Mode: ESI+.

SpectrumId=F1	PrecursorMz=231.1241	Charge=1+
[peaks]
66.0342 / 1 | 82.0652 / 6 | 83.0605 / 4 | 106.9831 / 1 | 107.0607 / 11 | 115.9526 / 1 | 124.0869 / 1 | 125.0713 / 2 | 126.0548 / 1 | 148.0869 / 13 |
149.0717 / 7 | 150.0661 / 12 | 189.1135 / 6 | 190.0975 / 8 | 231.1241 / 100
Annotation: The ion is C12H15N4O+. Retention 364 s.
Peaks:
  66.0342: C4H4N+
  82.0652: C5H8N+
  83.0605: C4H7N2+
  107.0607: C6H7N2+
  124.0869: C6H10N3+
  125.0713: C6H9N2O+
  148.0869: C8H10N3+ loss of C4H5NO
  149.0717: C8H9N2O+ loss of C4H6N2
  150.0661: C7H8N3O+ loss of C5H7N
  189.1135: C10H13N4+ loss of C2H2O
  190.0975: C10H12N3O+ loss of C2H3N
  231.1241: precursor

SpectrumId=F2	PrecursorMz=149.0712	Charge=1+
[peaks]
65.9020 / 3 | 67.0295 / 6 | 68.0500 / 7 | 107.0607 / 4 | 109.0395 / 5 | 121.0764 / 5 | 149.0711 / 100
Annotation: The ion is C8H9N2O+. Retention 453 s.
Peaks:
  67.0295: C3H3N2+ loss of C5H6O
  68.0500: C4H6N+ loss of C4H3NO
  107.0607: C6H7N2+ loss of C2H2O
  109.0395: C5H5N2O+ loss of C3H4
  121.0764: C7H9N2+ loss of CO
  149.0711: precursor

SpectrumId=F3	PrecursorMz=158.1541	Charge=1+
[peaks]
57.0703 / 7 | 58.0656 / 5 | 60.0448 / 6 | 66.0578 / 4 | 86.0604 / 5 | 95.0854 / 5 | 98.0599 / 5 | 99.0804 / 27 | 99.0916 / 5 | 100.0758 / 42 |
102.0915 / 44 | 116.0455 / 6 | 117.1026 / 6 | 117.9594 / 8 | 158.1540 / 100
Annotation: Ion C9H20NO+, likely [M+H]+ of C9H19NO; structure open. Retention 412 s.
Candidates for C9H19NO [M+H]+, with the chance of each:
  N,N-dibutylformamide, CCCCN(C=O)CCCC: 8%
  N-heptylacetamide, CCCCCCCNC(C)=O: 5%
  3-methyl-N-propylpentanamide, CCCNC(=O)CC(C)CC: 5%
  not listed: 82%
Peaks:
  57.0703: C4H9+
  58.0656: C3H8N+
  60.0448: C2H6NO+ loss of C7H14
  86.0604: C4H8NO+ loss of C5H12
  95.0854: C7H11+ loss of C2H9NO
  99.0804: C6H11O+ loss of C3H9N
  100.0758: C5H10NO+ loss of C4H10
  102.0915: C5H12NO+ loss of C4H8
  158.1540: precursor

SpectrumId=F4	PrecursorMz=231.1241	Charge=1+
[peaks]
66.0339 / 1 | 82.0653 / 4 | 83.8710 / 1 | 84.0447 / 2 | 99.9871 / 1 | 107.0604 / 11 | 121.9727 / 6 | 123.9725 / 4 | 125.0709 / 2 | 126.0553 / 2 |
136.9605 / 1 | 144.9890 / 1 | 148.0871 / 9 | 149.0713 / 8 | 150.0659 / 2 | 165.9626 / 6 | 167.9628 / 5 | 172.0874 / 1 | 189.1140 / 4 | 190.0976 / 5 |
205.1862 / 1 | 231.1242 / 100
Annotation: The ion is C12H15N4O+. Retention 415 s.
Peaks:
  66.0339: C4H4N+
  82.0653: C5H8N+
  84.0447: C4H6NO+
  107.0604: C6H7N2+
  125.0709: C6H9N2O+
  148.0871: C8H10N3+ loss of C4H5NO
  149.0713: C8H9N2O+ loss of C4H6N2
  150.0659: C7H8N3O+ loss of C5H7N
  172.0874: C10H10N3+ loss of C2H5NO
  189.1140: C10H13N4+ loss of C2H2O
  190.0976: C10H12N3O+ loss of C2H3N
  231.1242: precursor

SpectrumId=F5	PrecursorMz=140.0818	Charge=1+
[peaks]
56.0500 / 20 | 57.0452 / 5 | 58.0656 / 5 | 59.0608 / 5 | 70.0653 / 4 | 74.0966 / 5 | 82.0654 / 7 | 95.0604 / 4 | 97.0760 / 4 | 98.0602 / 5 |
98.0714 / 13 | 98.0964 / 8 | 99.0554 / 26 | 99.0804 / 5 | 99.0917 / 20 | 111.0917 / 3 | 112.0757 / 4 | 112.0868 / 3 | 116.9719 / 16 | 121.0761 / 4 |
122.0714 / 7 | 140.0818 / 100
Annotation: The ion is C6H10N3O+. Retention 356 s.
Peaks:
  56.0500: C3H6N+ loss of C3H4N2O
  57.0452: C2H5N2+ loss of C4H5NO
  58.0656: C3H8N+ loss of C3H2N2O
  59.0608: C2H7N2+ loss of C4H3NO
  70.0653: C4H8N+ loss of C2H2N2O
  82.0654: C5H8N+ loss of CH2N2O
  95.0604: C5H7N2+ loss of CH3NO
  97.0760: C5H9N2+ loss of HNCO
  98.0602: C5H8NO+ loss of CH2N2
  98.0714: C4H8N3+ loss of C2H2O
  99.0554: C4H7N2O+ loss of C2H3N
  112.0868: C5H10N3+ loss of CO
  122.0714: C6H8N3+ loss of H2O
  140.0818: precursor

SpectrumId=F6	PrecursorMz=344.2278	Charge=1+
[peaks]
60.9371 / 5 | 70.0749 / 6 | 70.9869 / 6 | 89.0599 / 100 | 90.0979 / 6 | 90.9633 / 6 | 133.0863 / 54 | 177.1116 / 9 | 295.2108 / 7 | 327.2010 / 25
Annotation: Best structure, with high confidence: heptaethylene glycol, OCCOCCOCCOCCOCCOCCOCCO (C14H30O8, [M+NH4]+). Class: Organooxygen compounds. Retention 374 s.
Candidates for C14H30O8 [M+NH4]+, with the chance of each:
  heptaethylene glycol, OCCOCCOCCOCCOCCOCCOCCO: 94%
  not listed: 6%
Peaks:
  89.0599: C4H9O2+
  133.0863: C6H13O3+
  177.1116: C8H17O4+
  327.2010: C14H31O8+ loss of NH3

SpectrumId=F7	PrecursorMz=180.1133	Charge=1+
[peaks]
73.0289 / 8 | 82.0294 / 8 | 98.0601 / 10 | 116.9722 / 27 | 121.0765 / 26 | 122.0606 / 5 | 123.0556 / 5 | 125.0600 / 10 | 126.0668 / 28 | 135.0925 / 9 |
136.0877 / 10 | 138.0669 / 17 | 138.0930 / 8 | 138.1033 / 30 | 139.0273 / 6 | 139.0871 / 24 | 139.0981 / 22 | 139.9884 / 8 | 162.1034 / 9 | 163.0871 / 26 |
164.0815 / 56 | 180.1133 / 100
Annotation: Tentative composition C9H14N3O+. Retention 364 s.
Peaks:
  82.0294: C4H4NO+ loss of C5H10N2
  98.0601: C5H8NO+ loss of C4H6N2
  121.0765: C7H9N2+ loss of C2H5NO
  122.0606: C7H8NO+ loss of C2H6N2
  123.0556: C6H7N2O+ loss of C3H7N
  126.0668: C5H8N3O+ loss of C4H6
  135.0925: C8H11N2+ loss of CH3NO
  136.0877: C7H10N3+ loss of C2H4O
  138.0669: C6H8N3O+ loss of C3H6
  138.1033: C7H12N3+ loss of C2H2O
  139.0871: C7H11N2O+ loss of C2H3N
  162.1034: C9H12N3+ loss of H2O
  163.0871: C9H11N2O+ loss of NH3
  164.0815: C8H10N3O+ loss of CH4
  180.1133: precursor

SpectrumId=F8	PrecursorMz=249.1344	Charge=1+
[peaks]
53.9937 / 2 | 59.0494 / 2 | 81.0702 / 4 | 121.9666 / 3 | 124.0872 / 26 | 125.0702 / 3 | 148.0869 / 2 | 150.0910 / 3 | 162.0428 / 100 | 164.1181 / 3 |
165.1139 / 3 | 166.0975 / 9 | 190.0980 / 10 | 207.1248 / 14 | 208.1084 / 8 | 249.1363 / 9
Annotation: The ion is C12H17N4O2+. Another ion of the same compound would help confirm this. Retention 459 s.
Peaks:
  124.0872: C6H10N3+
  162.0428: C8H6N2O2+•
  166.0975: C8H12N3O+ loss of C4H5NO
  190.0980: C10H12N3O+ loss of C2H5NO
  207.1248: C10H15N4O+ loss of C2H2O
  208.1084: C10H14N3O2+ loss of C2H3N
  249.1363: precursor

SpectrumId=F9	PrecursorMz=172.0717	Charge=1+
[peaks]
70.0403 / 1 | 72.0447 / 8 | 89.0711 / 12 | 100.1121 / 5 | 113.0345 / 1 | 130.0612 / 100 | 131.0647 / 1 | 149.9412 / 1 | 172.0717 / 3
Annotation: Ion C6H10N3O3+, likely [M+H]+ of C6H9N3O3; structure open. Retention 414 s.
Candidates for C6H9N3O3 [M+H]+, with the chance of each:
  1-[2-(nitromethylidene)imidazolidin-1-yl]ethanone, CC(=O)N1CCNC1=C[N+](=O)[O-]: 11%
  not listed: 89%
Peaks:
  72.0447: C3H6NO+
  89.0711: C3H9N2O+ loss of C3HNO2
  130.0612: C4H8N3O2+ loss of C2H2O
  172.0717: precursor

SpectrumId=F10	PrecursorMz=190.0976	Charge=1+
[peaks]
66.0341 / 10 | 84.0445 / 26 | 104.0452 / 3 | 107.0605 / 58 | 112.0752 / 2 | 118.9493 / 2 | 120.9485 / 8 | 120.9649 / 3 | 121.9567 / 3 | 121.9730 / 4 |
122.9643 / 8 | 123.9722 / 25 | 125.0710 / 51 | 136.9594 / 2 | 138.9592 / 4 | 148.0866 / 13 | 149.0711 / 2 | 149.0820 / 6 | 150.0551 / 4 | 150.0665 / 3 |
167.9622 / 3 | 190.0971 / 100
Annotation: Ion C10H12N3O+, likely [M+H]+ of C10H11N3O; structure open. Retention 410 s.
Candidates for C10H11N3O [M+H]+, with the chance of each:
  Cc1cc(C)n2c(=O)cc(C)nc2n1 (in silico): 20%
  not listed: 80%
Peaks:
  66.0341: C4H4N+
  84.0445: C4H6NO+
  107.0605: C6H7N2+ loss of C4H5NO
  125.0710: C6H9N2O+ loss of C4H3N
  148.0866: C8H10N3+ loss of C2H2O
  150.0665: C7H8N3O+ loss of C3H4
  190.0971: precursor

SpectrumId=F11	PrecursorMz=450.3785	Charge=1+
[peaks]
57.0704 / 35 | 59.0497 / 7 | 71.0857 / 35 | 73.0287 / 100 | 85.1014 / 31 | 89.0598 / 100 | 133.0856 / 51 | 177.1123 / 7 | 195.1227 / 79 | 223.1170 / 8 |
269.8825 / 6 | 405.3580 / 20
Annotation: Ion C24H52NO6+, likely [M+NH4]+ of C24H48O6; structure open. Class: Carboxylic acids and derivatives. Retention 356 s.
Candidates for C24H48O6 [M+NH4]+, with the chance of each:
  CCCCCCCCCCCCCCCOCCOCCOCCOCCOC=O (in silico): 20%
  not listed: 80%
Peaks:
  57.0704: C4H9+
  59.0497: C3H7O+
  71.0857: C5H11+
  73.0287: C3H5O2+
  85.1014: C6H13+
  195.1227: C8H19O5+
  223.1170: C9H19O6+
  405.3580: C23H49O5+ loss of CH3NO

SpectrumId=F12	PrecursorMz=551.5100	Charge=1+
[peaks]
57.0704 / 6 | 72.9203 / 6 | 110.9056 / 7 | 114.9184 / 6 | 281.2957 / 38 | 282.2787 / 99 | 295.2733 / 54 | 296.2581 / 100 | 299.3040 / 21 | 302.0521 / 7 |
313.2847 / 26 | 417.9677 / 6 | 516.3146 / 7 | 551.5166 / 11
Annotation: No confident match or formula. Retention 377 s.

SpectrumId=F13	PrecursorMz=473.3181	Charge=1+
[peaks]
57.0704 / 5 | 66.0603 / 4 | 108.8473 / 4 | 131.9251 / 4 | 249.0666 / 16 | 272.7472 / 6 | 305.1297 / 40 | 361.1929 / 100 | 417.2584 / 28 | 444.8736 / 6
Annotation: Ion C29H46O3P+, likely [M+H]+ of C29H45O3P; structure open. Class: Benzene and substituted derivatives. Retention 365 s.
Candidates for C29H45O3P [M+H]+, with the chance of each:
  CC(C)(C)c1ccc(OP(C)(=O)Oc2ccc(C(C)(C)C)cc2C(C)(C)C)c(C(C)(C)C)c1: 25%
  bis(2,4-ditert-butylphenyl) methyl phosphite, COP(Oc1ccc(C(C)(C)C)cc1C(C)(C)C)Oc1ccc(C(C)(C)C)cc1C(C)(C)C: 14%
  Cc1cc(C(C)(C)C)c(OP(O)Oc2ccc(C(C)(C)C)cc2C(C)(C)C)c(C(C)(C)C)c1: 11%
  not listed: 50%
Peaks:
  57.0704: C4H9+
  305.1297: C17H22O3P+
  361.1929: C21H30O3P+

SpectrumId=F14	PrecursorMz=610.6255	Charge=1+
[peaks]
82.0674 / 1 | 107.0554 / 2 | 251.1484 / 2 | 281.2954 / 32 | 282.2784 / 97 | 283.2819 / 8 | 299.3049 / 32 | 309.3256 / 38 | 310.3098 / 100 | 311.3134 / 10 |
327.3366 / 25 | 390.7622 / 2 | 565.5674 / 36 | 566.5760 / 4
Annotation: The ion is C38H80N3O2+. Another ion of the same compound would help confirm this. Retention 438 s.
Peaks:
  281.2954: C18H37N2+
  282.2784: C18H36NO+
  299.3049: C18H39N2O+
  309.3256: C20H41N2+
  310.3098: C20H40NO+
  327.3366: C20H43N2O+
  565.5674: C36H73N2O2+ loss of C2H7N

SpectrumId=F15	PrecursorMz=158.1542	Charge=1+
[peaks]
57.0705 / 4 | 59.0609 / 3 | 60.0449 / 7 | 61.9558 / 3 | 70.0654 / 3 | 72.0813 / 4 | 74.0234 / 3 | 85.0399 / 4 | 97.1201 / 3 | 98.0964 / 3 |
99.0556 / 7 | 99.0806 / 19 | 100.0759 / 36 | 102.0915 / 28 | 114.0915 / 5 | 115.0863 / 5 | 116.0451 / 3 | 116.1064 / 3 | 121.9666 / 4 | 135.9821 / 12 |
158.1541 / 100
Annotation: The ion is C9H20NO+. Retention 361 s.
Peaks:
  57.0705: C4H9+
  60.0449: C2H6NO+ loss of C7H14
  70.0654: C4H8N+ loss of C5H12O
  72.0813: C4H10N+ loss of C5H10O
  98.0964: C6H12N+ loss of C3H8O
  99.0806: C6H11O+ loss of C3H9N
  100.0759: C5H10NO+ loss of C4H10
  102.0915: C5H12NO+ loss of C4H8
  114.0915: C6H12NO+ loss of C3H8
  116.1064: C6H14NO+ loss of C3H6
  158.1541: precursor

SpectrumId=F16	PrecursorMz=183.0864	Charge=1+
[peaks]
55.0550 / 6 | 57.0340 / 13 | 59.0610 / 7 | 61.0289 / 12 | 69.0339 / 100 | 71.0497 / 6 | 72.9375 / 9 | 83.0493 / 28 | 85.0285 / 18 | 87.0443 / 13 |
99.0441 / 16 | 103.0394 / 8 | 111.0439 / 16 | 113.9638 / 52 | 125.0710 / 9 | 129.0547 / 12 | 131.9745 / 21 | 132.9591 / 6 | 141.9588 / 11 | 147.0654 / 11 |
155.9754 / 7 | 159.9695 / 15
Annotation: Ion C6H15O6+, likely [M+H]+ of C6H14O6; structure open. Retention 357 s.
Candidates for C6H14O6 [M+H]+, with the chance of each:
  Mannitol, OCC(O)C(O)C(O)C(O)CO: 47%
  not listed: 53%
Peaks:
  55.0550: C4H7+
  57.0340: C3H5O+
  61.0289: C2H5O2+
  69.0339: C4H5O+
  71.0497: C4H7O+
  83.0493: C5H7O+
  85.0285: C4H5O2+ loss of C2H10O4
  87.0443: C4H7O2+ loss of C2H8O4
  99.0441: C5H7O2+ loss of CH8O4
  103.0394: C4H7O3+ loss of C2H8O3
  111.0439: C6H7O2+ loss of H8O4
  129.0547: C6H9O3+ loss of 3 H2O
  147.0654: C6H11O4+ loss of 2 H2O

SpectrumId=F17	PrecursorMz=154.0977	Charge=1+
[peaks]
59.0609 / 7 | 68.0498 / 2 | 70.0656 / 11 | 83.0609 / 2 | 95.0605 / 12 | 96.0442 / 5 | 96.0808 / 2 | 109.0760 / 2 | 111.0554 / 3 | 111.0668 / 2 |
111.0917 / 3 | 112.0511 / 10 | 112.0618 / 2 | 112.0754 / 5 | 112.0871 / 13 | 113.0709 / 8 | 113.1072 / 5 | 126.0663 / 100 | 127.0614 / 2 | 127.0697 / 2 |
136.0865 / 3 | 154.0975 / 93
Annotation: The ion is C7H12N3O+. Retention 360 s.
Peaks:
  59.0609: C2H7N2+ loss of C5H5NO
  70.0656: C4H8N+ loss of C3H4N2O
  95.0605: C5H7N2+ loss of C2H5NO
  96.0442: C5H6NO+ loss of C2H6N2
  112.0511: C4H6N3O+ loss of C3H6
  112.0754: C6H10NO+ loss of CH2N2
  112.0871: C5H10N3+ loss of C2H2O
  113.0709: C5H9N2O+ loss of C2H3N
  126.0663: C5H8N3O+ loss of C2H4
  154.0975: precursor

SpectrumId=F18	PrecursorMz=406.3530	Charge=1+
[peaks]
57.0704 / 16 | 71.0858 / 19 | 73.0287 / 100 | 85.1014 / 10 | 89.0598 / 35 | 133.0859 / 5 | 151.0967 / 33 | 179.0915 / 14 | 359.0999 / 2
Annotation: The ion is C22H48NO5+. Retention 357 s.
Peaks:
  57.0704: C4H9+
  71.0858: C5H11+
  73.0287: C3H5O2+
  85.1014: C6H13+
  151.0967: C6H15O4+
  179.0915: C7H15O5+

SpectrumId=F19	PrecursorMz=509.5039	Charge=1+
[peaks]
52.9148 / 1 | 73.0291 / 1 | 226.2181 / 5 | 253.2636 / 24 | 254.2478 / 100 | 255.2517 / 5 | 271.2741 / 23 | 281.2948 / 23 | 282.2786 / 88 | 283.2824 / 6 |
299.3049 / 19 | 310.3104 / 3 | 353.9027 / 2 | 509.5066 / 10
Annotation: Ion C32H65N2O2+, likely [M+H]+ of C32H64N2O2; structure open. Class: Fatty Acyls. Retention 438 s.
Candidates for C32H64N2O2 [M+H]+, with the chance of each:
  N-[2-(tetradecanoylamino)ethyl]hexadecanamide, CCCCCCCCCCCCCCCC(=O)NCCNC(=O)CCCCCCCCCCCCC: 50%
  not listed: 50%
Peaks:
  253.2636: C16H33N2+
  254.2478: C16H32NO+
  271.2741: C16H35N2O+
  281.2948: C18H37N2+
  282.2786: C18H36NO+
  299.3049: C18H39N2O+
  509.5066: precursor

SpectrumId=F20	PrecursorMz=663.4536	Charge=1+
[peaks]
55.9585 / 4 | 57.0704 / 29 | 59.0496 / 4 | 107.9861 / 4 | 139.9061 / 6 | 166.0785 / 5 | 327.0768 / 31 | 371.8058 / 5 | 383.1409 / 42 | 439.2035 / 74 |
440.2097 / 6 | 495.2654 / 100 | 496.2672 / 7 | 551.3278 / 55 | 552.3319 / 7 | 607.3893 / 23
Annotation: The ion is C42H64O4P+. Class: Organic phosphoric acids and derivatives. Retention 451 s.
Peaks:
  57.0704: C4H9+
  383.1409: C22H24O4P+
  439.2035: C26H32O4P+
  495.2654: C30H40O4P+
  551.3278: C34H48O4P+
  607.3893: C38H56O4P+ loss of C4H8

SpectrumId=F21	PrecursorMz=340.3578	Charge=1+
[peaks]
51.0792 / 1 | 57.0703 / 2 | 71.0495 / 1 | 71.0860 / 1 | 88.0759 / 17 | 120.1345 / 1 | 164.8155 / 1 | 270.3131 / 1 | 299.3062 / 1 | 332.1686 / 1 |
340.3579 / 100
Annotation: Ion C22H46NO+, likely [M+H]+ of C22H45NO; structure open. Retention 375 s.
Candidates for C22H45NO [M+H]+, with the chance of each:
  N-octadecylbutanamide, CCCCCCCCCCCCCCCCCCNC(=O)CCC: 47%
  2-methyl-N-octadecylpropanamide, CCCCCCCCCCCCCCCCCCNC(=O)C(C)C: 4%
  not listed: 49%
Peaks:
  57.0703: C4H9+
  71.0495: C4H7O+
  71.0860: C5H11+
  88.0759: C4H10NO+
  340.3579: precursor

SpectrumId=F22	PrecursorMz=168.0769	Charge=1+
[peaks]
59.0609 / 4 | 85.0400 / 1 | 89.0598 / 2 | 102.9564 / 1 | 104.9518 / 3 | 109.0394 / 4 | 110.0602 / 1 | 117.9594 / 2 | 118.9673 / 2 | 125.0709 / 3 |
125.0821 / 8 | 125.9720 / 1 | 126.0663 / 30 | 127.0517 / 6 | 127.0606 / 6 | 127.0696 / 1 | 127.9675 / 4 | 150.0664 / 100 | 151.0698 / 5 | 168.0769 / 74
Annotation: Ion C7H10N3O2+, likely [M+H]+ of C7H9N3O2; structure open. Retention 442 s.
Candidates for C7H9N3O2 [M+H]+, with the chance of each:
  N-(6-methoxypyrimidin-4-yl)acetamide, COc1cc(NC(C)=O)ncn1: 6%
  CC(=O)c1c(N)nc(C)[nH]c1=O (in silico): 4%
  N-(2-methyl-6-oxo-1H-pyrimidin-4-yl)acetamide, CC(=O)Nc1cc(=O)[nH]c(C)n1 (in silico): 3%
  not listed: 87%
Peaks:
  126.0663: C5H8N3O+ loss of C2H2O
  150.0664: C7H8N3O+ loss of H2O
  168.0769: precursor

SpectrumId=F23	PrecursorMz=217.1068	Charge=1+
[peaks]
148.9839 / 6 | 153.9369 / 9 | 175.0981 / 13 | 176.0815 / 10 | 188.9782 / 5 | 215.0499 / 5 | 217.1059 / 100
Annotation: No annotation. Retention 358 s.

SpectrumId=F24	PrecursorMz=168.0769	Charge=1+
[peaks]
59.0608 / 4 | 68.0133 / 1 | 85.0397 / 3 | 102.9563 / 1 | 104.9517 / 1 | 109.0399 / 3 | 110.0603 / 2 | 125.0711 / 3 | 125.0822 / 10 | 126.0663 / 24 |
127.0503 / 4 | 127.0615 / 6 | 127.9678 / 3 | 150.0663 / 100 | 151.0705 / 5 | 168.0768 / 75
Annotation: Ion C7H10N3O2+, likely [M+H]+ of C7H9N3O2; structure open. Retention 401 s.
Candidates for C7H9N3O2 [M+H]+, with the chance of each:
  N-(6-methoxypyrimidin-4-yl)acetamide, COc1cc(NC(C)=O)ncn1: 6%
  CC(=O)c1c(N)nc(C)[nH]c1=O (in silico): 4%
  N-(2-methyl-6-oxo-1H-pyrimidin-4-yl)acetamide, CC(=O)Nc1cc(=O)[nH]c(C)n1 (in silico): 3%
  not listed: 87%
Peaks:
  59.0608: C2H7N2+
  126.0663: C5H8N3O+ loss of C2H2O
  127.0503: C5H7N2O2+ loss of C2H3N
  150.0663: C7H8N3O+ loss of H2O
  168.0768: precursor

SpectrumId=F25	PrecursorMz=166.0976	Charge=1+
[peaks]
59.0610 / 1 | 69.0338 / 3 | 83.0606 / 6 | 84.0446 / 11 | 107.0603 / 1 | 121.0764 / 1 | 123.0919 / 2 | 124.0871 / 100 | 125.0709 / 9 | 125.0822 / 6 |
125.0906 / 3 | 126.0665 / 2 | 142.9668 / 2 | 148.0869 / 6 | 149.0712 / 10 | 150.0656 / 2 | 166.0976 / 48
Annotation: The ion is C8H12N3O+. Retention 359 s.
Peaks:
  83.0606: C4H7N2+ loss of C4H5NO
  84.0446: C4H6NO+ loss of C4H6N2
  124.0871: C6H10N3+ loss of C2H2O
  125.0709: C6H9N2O+ loss of C2H3N
  148.0869: C8H10N3+ loss of H2O
  149.0712: C8H9N2O+ loss of NH3
  166.0976: precursor

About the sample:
Source given for the study: environmental samples
MS platform: Q Exactive
Preparation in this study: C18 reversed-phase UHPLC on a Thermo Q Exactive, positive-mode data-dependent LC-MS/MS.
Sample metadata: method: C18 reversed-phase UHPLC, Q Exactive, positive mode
Data set: EMP 500 Metabolomics
